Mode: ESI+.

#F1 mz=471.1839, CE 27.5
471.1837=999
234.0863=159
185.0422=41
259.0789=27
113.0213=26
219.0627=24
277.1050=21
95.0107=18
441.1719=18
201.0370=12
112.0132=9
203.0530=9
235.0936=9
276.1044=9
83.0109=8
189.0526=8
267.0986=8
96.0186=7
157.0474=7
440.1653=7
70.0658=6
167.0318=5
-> Ion C20H32NaO11+, likely [M+Na]+ of C20H32O11; structure open. Class: Benzene and substituted derivatives. (p = 0.99).
Annotated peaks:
471.1837 precursor
277.1050 C13H18NaO5+
259.0789 C9H16NaO7+
234.0863 C11H15NaO4+•
219.0627 C10H12NaO4+
203.0530 C6H12NaO6+
201.0370 C6H10NaO6+
189.0526 C9H10NaO3+
185.0422 C6H10NaO5+
157.0474 C5H10NaO4+
113.0213 C3H6NaO3+
95.0107 C3H4NaO2+
83.0109 C2H4NaO2+
Possible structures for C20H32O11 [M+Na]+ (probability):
COc1cc(CCCO)cc(OC)c1OC(CO)COC1OC(CO)C(O)C(O)C1O (in silico) (0.19)
COc1cc(OC(CO)COC2OC(CO)C(O)C(O)C2O)c(OC)cc1CCCO (0.13)
other (0.68)

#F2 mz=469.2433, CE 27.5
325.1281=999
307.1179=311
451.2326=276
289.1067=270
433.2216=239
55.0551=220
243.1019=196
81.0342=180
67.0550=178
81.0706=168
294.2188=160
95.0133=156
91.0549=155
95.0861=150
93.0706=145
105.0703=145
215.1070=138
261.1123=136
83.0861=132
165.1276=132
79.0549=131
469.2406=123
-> Ion C24H37O9+, likely [M+H]+ of C24H36O9; structure open. (p = 0.83).
Annotated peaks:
469.2406 precursor
451.2326 C24H35O8+ (loss of H2O)
433.2216 C24H33O7+ (loss of 2 H2O)
325.1281 C16H21O7+
307.1179 C16H19O6+
294.2188 C18H30O3+•
261.1123 C15H17O4+
243.1019 C15H15O3+
215.1070 C14H15O2+
165.1276 C11H17O+
105.0703 C8H9+
95.0861 C7H11+
95.0133 C5H3O2+
93.0706 C7H9+
91.0549 C7H7+
83.0861 C6H11+
81.0706 C6H9+
81.0342 C5H5O+
79.0549 C6H7+
67.0550 C5H7+
55.0551 C4H7+

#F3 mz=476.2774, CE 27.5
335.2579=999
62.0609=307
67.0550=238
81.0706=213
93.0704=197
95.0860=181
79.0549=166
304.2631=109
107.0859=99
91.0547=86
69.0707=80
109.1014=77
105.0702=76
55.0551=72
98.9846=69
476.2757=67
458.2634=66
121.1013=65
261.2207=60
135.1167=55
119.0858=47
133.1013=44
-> lysophosphatidylethanolamine; LPE 18:3; C23H42NO7P; [M+H]+.
Annotated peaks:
476.2757 precursor
335.2579 C21H35O3+
304.2631 C20H34NO+
135.1167 C10H15+
133.1013 C10H13+
121.1013 C9H13+
119.0858 C9H11+
109.1014 C8H13+
107.0859 C8H11+
105.0702 C8H9+
98.9846 H4O4P+
95.0860 C7H11+
93.0704 C7H9+
91.0547 C7H7+
81.0706 C6H9+
79.0549 C6H7+
69.0707 C5H9+
67.0550 C5H7+
62.0609 C2H8NO+
55.0551 C4H7+

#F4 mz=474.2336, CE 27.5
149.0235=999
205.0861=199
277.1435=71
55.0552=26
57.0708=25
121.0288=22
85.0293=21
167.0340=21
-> Ion C22H36NO10+, likely [M+NH4]+ of C22H32O10; structure open. (p = 0.99).
Annotated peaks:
277.1435 C16H21O4+
205.0861 C12H13O3+
149.0235 C8H5O3+

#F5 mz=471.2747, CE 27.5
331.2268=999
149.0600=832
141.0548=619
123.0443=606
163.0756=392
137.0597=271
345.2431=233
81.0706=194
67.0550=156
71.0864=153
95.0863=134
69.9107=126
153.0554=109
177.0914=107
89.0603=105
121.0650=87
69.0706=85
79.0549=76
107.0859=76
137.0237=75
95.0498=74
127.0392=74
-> Ion formula C28H39O6+; adduct and structure open. (p = 0.99).
Annotated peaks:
345.2431 C22H33O3+
331.2268 C21H31O3+
177.0914 C11H13O2+
163.0756 C10H11O2+
153.0554 C8H9O3+
149.0600 C9H9O2+
141.0548 C7H9O3+
137.0597 C8H9O2+
137.0237 C7H5O3+
127.0392 C6H7O3+
123.0443 C7H7O2+
121.0650 C8H9O+
107.0859 C8H11+
95.0863 C7H11+
95.0498 C6H7O+
81.0706 C6H9+
79.0549 C6H7+
71.0864 C5H11+
69.0706 C5H9+
67.0550 C5H7+

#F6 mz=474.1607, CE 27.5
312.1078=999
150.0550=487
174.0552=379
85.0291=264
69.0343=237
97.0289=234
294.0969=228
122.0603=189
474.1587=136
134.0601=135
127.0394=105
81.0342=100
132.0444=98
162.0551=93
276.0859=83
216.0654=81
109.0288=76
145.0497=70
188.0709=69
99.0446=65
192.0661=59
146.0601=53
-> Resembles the [M+H]+ spectrum of amygdalin (N#CC(OC1OC(COC2OC(CO)C(O)C(O)C2O)C(O)C(O)C1O)c1ccccc1, m/z 458.1657); the precursor differs by +O. (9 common, 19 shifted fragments) Ion C20H28NO12+, neutral C20H27NO12. The scaffold is a hypothesis.
Annotated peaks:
474.1587 precursor
312.1078 C14H18NO7+
294.0969 C14H16NO6+
216.0654 C12H10NO3+
192.0661 C10H10NO3+
188.0709 C11H10NO2+
174.0552 C10H8NO2+
162.0551 C9H8NO2+
150.0550 C8H8NO2+
146.0601 C9H8NO+
145.0497 C6H9O4+
134.0601 C8H8NO+
132.0444 C8H6NO+
127.0394 C6H7O3+
122.0603 C7H8NO+
109.0288 C6H5O2+
99.0446 C5H7O2+
97.0289 C5H5O2+
85.0291 C4H5O2+
81.0342 C5H5O+

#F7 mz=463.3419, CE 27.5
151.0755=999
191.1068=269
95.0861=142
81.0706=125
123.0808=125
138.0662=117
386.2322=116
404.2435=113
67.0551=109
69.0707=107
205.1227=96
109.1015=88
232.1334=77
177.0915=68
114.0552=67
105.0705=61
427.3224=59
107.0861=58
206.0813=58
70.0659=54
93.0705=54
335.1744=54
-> Ion formula C28H47O5+; adduct and structure open. Class: Prenol lipids. (p = 1.00).
Annotated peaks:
427.3224 C28H43O3+ (loss of 2 H2O)
205.1227 C13H17O2+
191.1068 C12H15O2+
177.0915 C11H13O2+
151.0755 C9H11O2+
123.0808 C8H11O+
109.1015 C8H13+
107.0861 C8H11+
105.0705 C8H9+
95.0861 C7H11+
93.0705 C7H9+
81.0706 C6H9+
69.0707 C5H9+
67.0551 C5H7+

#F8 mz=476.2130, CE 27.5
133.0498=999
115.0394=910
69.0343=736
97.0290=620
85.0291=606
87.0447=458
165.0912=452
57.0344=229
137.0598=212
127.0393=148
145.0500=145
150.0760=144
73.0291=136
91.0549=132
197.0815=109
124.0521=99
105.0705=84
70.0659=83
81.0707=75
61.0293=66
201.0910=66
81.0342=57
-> Ion C21H34NO11+, likely [M+NH4]+ of C21H30O11; structure open. Class: Organooxygen compounds. (p = 0.97).
Annotated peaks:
201.0910 C13H13O2+
197.0815 C10H13O4+
165.0912 C10H13O2+
150.0760 C5H12NO4+
145.0500 C6H9O4+
137.0598 C8H9O2+
133.0498 C5H9O4+
127.0393 C6H7O3+
115.0394 C5H7O3+
105.0705 C8H9+
97.0290 C5H5O2+
91.0549 C7H7+
87.0447 C4H7O2+
85.0291 C4H5O2+
81.0707 C6H9+
81.0342 C5H5O+
73.0291 C3H5O2+
69.0343 C4H5O+
61.0293 C2H5O2+
57.0344 C3H5O+
Possible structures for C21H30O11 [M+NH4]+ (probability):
2-Methoxy-4-allylphenyl 6-O-apio-furanosyl-glucopyranoside, C=CCc1ccc(OC2OC(COC3OCC(O)(CO)C3O)C(O)C(O)C2O)c(OC)c1 (0.50)
Gein, C=CCc1ccc(OC2OC(COC3OCC(O)C(O)C3O)C(O)C(O)C2O)c(OC)c1 (0.04)
other (0.46)

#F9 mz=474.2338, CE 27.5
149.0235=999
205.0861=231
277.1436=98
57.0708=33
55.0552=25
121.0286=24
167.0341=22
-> Ion C22H36NO10+, likely [M+NH4]+ of C22H32O10; structure open. (p = 0.99).
Annotated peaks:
277.1436 C16H21O4+
205.0861 C12H13O3+
149.0235 C8H5O3+

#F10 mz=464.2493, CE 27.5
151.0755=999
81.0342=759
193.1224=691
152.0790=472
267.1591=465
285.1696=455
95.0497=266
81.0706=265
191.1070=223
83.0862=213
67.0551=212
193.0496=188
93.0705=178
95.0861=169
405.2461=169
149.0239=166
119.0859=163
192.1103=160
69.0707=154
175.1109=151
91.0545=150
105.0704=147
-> Ion C21H38NO10+, likely [M+NH4]+ of C21H34O10; structure open. (p = 0.93).
Annotated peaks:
285.1696 C15H25O5+
267.1591 C15H23O4+
193.1224 C12H17O2+
193.0496 C10H9O4+
191.1070 C12H15O2+
151.0755 C9H11O2+
149.0239 C8H5O3+
119.0859 C9H11+
105.0704 C8H9+
95.0861 C7H11+
95.0497 C6H7O+
93.0705 C7H9+
91.0545 C7H7+
83.0862 C6H11+
81.0706 C6H9+
81.0342 C5H5O+
69.0707 C5H9+
67.0551 C5H7+

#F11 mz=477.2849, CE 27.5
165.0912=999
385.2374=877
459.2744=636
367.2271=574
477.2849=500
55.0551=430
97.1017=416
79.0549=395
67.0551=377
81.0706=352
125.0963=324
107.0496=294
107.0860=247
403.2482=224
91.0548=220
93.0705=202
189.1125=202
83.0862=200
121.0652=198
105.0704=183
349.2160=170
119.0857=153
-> Ion formula C27H41O7+; adduct and structure open. (p = 0.94).
Annotated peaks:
477.2849 precursor
459.2744 C27H39O6+ (loss of H2O)
403.2482 C24H35O5+ (loss of C3H6O2)
385.2374 C24H33O4+ (loss of C3H8O3)
367.2271 C24H31O3+
349.2160 C24H29O2+
189.1125 C9H17O4+
165.0912 C10H13O2+
125.0963 C8H13O+
121.0652 C8H9O+
119.0857 C9H11+
107.0860 C8H11+
107.0496 C7H7O+
105.0704 C8H9+
97.1017 C7H13+
93.0705 C7H9+
91.0548 C7H7+
83.0862 C6H11+
81.0706 C6H9+
79.0549 C6H7+
67.0551 C5H7+
55.0551 C4H7+

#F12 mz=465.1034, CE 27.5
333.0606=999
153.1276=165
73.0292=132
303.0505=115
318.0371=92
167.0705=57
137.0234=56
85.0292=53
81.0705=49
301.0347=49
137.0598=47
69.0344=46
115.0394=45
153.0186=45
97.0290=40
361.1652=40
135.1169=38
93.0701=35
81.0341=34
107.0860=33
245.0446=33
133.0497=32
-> Ion formula C21H21O12+; adduct and structure open. Class: Flavonoids. (p = 0.99).
Annotated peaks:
333.0606 C16H13O8+
303.0505 C15H11O7+
301.0347 C15H9O7+
167.0705 C9H11O3+
153.0186 C7H5O4+
137.0598 C8H9O2+
137.0234 C7H5O3+
115.0394 C5H7O3+
97.0290 C5H5O2+
85.0292 C4H5O2+
81.0705 C6H9+
73.0292 C3H5O2+
69.0344 C4H5O+

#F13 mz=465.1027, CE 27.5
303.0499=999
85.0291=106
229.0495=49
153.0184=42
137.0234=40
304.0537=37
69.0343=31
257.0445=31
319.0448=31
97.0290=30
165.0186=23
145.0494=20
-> [M+H]+, C21H20O12, O=c1c(OC2OC(CO)C(O)C(O)C2O)c(-c2ccc(O)c(O)c2)oc2cc(O)cc(O)c12, Hyperoside [level 2] Alternative with the same formula: Isoquercitroside (O=c1c(OC2OC(C(O)CO)C(O)C2O)c(-c2ccc(O)c(O)c2)oc2cc(O)cc(O)c12). (Phenylpropanoids and polyketides / Flavonoids).
Annotated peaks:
303.0499 C15H11O7+
257.0445 C14H9O5+
229.0495 C13H9O4+
165.0186 C8H5O4+
153.0184 C7H5O4+
145.0494 C6H9O4+
137.0234 C7H5O3+
97.0290 C5H5O2+
85.0291 C4H5O2+
69.0343 C4H5O+

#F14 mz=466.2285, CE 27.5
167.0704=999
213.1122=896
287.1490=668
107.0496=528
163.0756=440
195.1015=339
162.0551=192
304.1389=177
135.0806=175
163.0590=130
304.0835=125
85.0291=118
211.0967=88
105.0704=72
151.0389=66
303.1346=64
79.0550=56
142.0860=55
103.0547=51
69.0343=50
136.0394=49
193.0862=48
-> Ion C20H36NO11+, likely [M+NH4]+ of C20H32O11; structure open. (p = 0.98).
Annotated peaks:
304.1389 C13H22NO7+
287.1490 C14H23O6+
213.1122 C11H17O4+
211.0967 C11H15O4+
195.1015 C11H15O3+
193.0862 C11H13O3+
167.0704 C9H11O3+
163.0756 C10H11O2+
162.0551 C9H8NO2+
151.0389 C8H7O3+
135.0806 C9H11O+
107.0496 C7H7O+
105.0704 C8H9+
103.0547 C8H7+
85.0291 C4H5O2+
79.0550 C6H7+
69.0343 C4H5O+

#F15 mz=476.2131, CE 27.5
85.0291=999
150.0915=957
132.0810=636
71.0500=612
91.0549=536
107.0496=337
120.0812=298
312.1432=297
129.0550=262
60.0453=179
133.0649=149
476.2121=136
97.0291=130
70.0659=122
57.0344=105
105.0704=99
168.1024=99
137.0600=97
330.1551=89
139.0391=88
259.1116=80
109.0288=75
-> Ion C21H34NO11+, likely [M+H]+ of C21H33NO11; structure open. Class: Organooxygen compounds. (p = 0.93).
Annotated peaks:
476.2121 precursor
330.1551 C15H24NO7+
259.1116 C19H15O+
168.1024 C9H14NO2+
150.0915 C9H12NO+
139.0391 C7H7O3+
137.0600 C8H9O2+
133.0649 C9H9O+
132.0810 C9H10N+
129.0550 C6H9O3+
120.0812 C8H10N+
109.0288 C6H5O2+
107.0496 C7H7O+
105.0704 C8H9+
97.0291 C5H5O2+
91.0549 C7H7+
85.0291 C4H5O2+
71.0500 C4H7O+
70.0659 C4H8N+
60.0453 C2H6NO+
57.0344 C3H5O+

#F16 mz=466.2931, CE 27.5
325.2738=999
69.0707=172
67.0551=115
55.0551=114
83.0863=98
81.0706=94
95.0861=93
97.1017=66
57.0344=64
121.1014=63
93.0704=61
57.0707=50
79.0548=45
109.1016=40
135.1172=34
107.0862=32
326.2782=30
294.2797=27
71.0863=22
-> Lipid: LPE 17:1 (C22H44NO7P, [M+H]+).
Annotated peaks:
325.2738 C20H37O3+
121.1014 C9H13+
109.1016 C8H13+
97.1017 C7H13+
95.0861 C7H11+
93.0704 C7H9+
83.0863 C6H11+
81.0706 C6H9+
79.0548 C6H7+
69.0707 C5H9+
67.0551 C5H7+
57.0707 C4H9+
57.0344 C3H5O+
55.0551 C4H7+

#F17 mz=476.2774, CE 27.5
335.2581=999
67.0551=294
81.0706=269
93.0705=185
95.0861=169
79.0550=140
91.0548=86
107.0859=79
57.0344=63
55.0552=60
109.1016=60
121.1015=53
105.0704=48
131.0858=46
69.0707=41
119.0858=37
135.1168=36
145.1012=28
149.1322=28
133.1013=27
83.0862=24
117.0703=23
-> [M+H]+ of LPE 18:3, C23H42NO7P (rule-based lipid annotation). The chain is known only by its carbons and double bonds.
Annotated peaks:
335.2581 C21H35O3+
131.0858 C10H11+
121.1015 C9H13+
109.1016 C8H13+
107.0859 C8H11+
105.0704 C8H9+
95.0861 C7H11+
93.0705 C7H9+
91.0548 C7H7+
81.0706 C6H9+
79.0550 C6H7+
69.0707 C5H9+
67.0551 C5H7+
57.0344 C3H5O+
55.0552 C4H7+

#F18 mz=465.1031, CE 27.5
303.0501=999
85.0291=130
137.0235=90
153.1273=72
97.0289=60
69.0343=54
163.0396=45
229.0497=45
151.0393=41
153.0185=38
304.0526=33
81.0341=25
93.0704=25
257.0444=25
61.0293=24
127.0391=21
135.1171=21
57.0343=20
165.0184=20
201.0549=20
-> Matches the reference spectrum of Hyperoside. Formula C21H20O12, ion [M+H]+, structure O=c1c(OC2OC(CO)C(O)C(O)C2O)c(-c2ccc(O)c(O)c2)oc2cc(O)cc(O)c12. Could also be Isoquercitroside (O=c1c(OC2OC(C(O)CO)C(O)C2O)c(-c2ccc(O)c(O)c2)oc2cc(O)cc(O)c12). Belongs to Phenylpropanoids and polyketides > Flavonoids. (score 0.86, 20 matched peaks).
Annotated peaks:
303.0501 C15H11O7+
257.0444 C14H9O5+
229.0497 C13H9O4+
201.0549 C12H9O3+
165.0184 C8H5O4+
163.0396 C9H7O3+
153.0185 C7H5O4+
137.0235 C7H5O3+
127.0391 C6H7O3+
97.0289 C5H5O2+
85.0291 C4H5O2+
81.0341 C5H5O+
69.0343 C4H5O+
61.0293 C2H5O2+
57.0343 C3H5O+

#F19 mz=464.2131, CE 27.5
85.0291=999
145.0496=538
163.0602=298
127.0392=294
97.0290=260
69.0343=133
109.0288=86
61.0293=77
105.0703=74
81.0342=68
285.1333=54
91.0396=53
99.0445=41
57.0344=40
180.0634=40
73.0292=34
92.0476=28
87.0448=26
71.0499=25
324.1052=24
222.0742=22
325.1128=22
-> Ion C20H34NO11+, likely [M+NH4]+ of C20H30O11; structure open. Class: Organooxygen compounds. (p = 0.99).
Annotated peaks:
285.1333 C14H21O6+
163.0602 C6H11O5+
145.0496 C6H9O4+
127.0392 C6H7O3+
109.0288 C6H5O2+
105.0703 C8H9+
99.0445 C5H7O2+
97.0290 C5H5O2+
91.0396 C3H7O3+
85.0291 C4H5O2+
81.0342 C5H5O+
69.0343 C4H5O+
61.0293 C2H5O2+
57.0344 C3H5O+
Possible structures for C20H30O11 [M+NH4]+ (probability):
OCC1OC(OCC2OC(OCCc3ccccc3)C(O)C(O)C2O)C(O)C(O)C1O (0.13)
Phenethyl sophoroside, OCC1OC(OC2C(OCCc3ccccc3)OC(CO)C(O)C2O)C(O)C(O)C1O (0.07)
other (0.80)

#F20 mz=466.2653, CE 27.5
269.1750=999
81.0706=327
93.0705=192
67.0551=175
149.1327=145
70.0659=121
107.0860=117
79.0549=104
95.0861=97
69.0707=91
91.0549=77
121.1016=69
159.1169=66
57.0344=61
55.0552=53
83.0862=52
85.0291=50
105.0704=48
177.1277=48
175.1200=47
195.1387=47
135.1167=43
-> Ion C21H40NO10+, likely [M+NH4]+ of C21H36O10; structure open. (p = 0.97).
Annotated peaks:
269.1750 C15H25O4+
195.1387 C12H19O2+
177.1277 C12H17O+
159.1169 C12H15+
149.1327 C11H17+
135.1167 C10H15+
121.1016 C9H13+
107.0860 C8H11+
105.0704 C8H9+
95.0861 C7H11+
93.0705 C7H9+
91.0549 C7H7+
85.0291 C4H5O2+
83.0862 C6H11+
81.0706 C6H9+
79.0549 C6H7+
69.0707 C5H9+
67.0551 C5H7+
57.0344 C3H5O+
55.0552 C4H7+

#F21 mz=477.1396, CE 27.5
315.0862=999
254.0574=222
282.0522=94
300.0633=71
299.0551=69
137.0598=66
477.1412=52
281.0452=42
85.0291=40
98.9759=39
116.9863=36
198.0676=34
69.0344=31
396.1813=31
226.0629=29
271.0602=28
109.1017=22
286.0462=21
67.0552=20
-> linaroside, COc1ccc(-c2cc(=O)c3c(O)c(OC)c(OC4OC(CO)C(O)C(O)C4O)cc3o2)cc1 or a close isomer (C23H24O11, [M+H]+). Class: Flavonoids. (p = 0.94).
Annotated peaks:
477.1412 precursor
315.0862 C17H15O6+
299.0551 C16H11O6+
281.0452 C16H9O5+
254.0574 C15H10O4+•
137.0598 C8H9O2+
85.0291 C4H5O2+

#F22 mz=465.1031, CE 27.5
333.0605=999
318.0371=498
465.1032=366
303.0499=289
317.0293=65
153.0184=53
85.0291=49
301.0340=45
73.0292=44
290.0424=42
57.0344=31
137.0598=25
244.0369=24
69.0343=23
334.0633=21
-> Ion formula C21H21O12+; adduct and structure open. Class: Flavonoids. (p = 0.99).
Annotated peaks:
465.1032 precursor
333.0605 C16H13O8+
318.0371 C15H10O8+•
317.0293 C15H9O8+
303.0499 C15H11O7+
301.0340 C15H9O7+
153.0184 C7H5O4+
85.0291 C4H5O2+
73.0292 C3H5O2+

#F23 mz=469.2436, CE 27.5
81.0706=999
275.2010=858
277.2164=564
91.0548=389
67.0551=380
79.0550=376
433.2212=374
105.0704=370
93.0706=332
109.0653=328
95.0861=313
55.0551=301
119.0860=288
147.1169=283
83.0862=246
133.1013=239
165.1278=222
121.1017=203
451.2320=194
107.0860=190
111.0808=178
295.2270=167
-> Ion formula C24H37O9+; adduct and structure open. (p = 0.95).
Annotated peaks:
295.2270 C18H31O3+
277.2164 C18H29O2+
275.2010 C18H27O2+
165.1278 C11H17O+
147.1169 C11H15+
133.1013 C10H13+
121.1017 C9H13+
119.0860 C9H11+
111.0808 C7H11O+
109.0653 C7H9O+
107.0860 C8H11+
105.0704 C8H9+
95.0861 C7H11+
93.0706 C7H9+
91.0548 C7H7+
83.0862 C6H11+
81.0706 C6H9+
79.0550 C6H7+
67.0551 C5H7+
55.0551 C4H7+

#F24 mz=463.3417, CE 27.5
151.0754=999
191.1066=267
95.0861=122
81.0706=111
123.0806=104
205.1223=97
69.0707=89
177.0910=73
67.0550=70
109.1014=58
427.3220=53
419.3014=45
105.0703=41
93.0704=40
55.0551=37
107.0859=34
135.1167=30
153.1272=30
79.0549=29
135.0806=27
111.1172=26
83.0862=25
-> Ion formula C28H47O5+; adduct and structure open. Class: Prenol lipids. (p = 1.00).
Annotated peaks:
427.3220 C28H43O3+ (loss of 2 H2O)
205.1223 C13H17O2+
191.1066 C12H15O2+
177.0910 C11H13O2+
151.0754 C9H11O2+
123.0806 C8H11O+
109.1014 C8H13+
105.0703 C8H9+
95.0861 C7H11+
93.0704 C7H9+
81.0706 C6H9+
69.0707 C5H9+
67.0550 C5H7+

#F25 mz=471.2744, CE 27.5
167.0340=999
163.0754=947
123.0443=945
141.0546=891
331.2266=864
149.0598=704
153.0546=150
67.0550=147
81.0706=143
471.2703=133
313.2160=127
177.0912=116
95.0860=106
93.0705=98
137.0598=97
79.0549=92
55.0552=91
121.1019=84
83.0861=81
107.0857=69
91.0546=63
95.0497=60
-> Ion formula C28H39O6+; adduct and structure open. (p = 0.99).
Annotated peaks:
471.2703 precursor
331.2266 C21H31O3+
313.2160 C21H29O2+
177.0912 C11H13O2+
167.0340 C8H7O4+
163.0754 C10H11O2+
153.0546 C8H9O3+
149.0598 C9H9O2+
141.0546 C7H9O3+
137.0598 C8H9O2+
123.0443 C7H7O2+
121.1019 C9H13+
107.0857 C8H11+
95.0860 C7H11+
95.0497 C6H7O+
93.0705 C7H9+
91.0546 C7H7+
83.0861 C6H11+
81.0706 C6H9+
79.0549 C6H7+
67.0550 C5H7+
55.0552 C4H7+

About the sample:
Organism listed for the study: Macadamia ternifolia
Acquired on: Q Exactive
Title: Reference metabolome of Macadamia ternifolia, several tissues, redundant spectra removed
